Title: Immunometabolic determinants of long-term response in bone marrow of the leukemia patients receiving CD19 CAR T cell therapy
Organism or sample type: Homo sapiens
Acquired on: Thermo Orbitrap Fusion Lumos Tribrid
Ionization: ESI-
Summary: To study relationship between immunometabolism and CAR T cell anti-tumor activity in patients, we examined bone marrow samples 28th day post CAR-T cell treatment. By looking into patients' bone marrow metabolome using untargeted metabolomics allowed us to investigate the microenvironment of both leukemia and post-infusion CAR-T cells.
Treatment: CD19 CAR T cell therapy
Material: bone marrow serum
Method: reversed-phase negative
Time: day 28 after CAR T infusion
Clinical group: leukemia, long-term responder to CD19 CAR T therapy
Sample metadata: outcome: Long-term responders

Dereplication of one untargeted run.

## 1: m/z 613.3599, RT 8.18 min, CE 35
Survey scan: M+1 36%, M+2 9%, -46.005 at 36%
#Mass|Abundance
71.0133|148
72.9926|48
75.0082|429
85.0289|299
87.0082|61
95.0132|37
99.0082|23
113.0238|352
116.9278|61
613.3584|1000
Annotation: Tentative composition C32H53O11-. Estimated probability 0.88.
Peak assignments: 71.0133 C3H3O2-; 72.9926 C2HO3-; 75.0082 C2H3O3-; 85.0289 C4H5O2-; 87.0082 C3H3O3-; 95.0132 C5H3O2-; 99.0082 C4H3O3-; 113.0238 C5H5O3-; 613.3584 precursor

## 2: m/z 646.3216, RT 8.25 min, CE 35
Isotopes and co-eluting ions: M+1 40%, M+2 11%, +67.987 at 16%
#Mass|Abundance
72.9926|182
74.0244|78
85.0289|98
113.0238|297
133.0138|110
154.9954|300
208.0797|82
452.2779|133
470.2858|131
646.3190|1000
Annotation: Ion C32H49NNaO11-, likely [M+Na-2H]- of C32H51NO11; structure open. Class: Steroids and steroid derivatives. This ion alone may not settle the call. Estimated probability 0.91.
Peak assignments: 72.9926 C2HO3-; 74.0244 C2H4NO2-; 85.0289 C4H5O2-; 113.0238 C5H5O3-; 133.0138 C4H5O5-; 154.9954 C4H4NaO5-; 452.2779 C28H38NO4-; 470.2858 C26H41NNaO5-; 646.3190 precursor

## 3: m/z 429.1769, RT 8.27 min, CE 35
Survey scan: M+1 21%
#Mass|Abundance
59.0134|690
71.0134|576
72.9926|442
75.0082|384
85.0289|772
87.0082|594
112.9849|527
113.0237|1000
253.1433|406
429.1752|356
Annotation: The ion is C20H29O10-. Estimated probability 0.98.
Peak assignments: 59.0134 C2H3O2-; 71.0134 C3H3O2-; 72.9926 C2HO3-; 75.0082 C2H3O3-; 85.0289 C4H5O2-; 87.0082 C3H3O3-; 113.0237 C5H5O3-; 253.1433 C14H21O4-; 429.1752 precursor
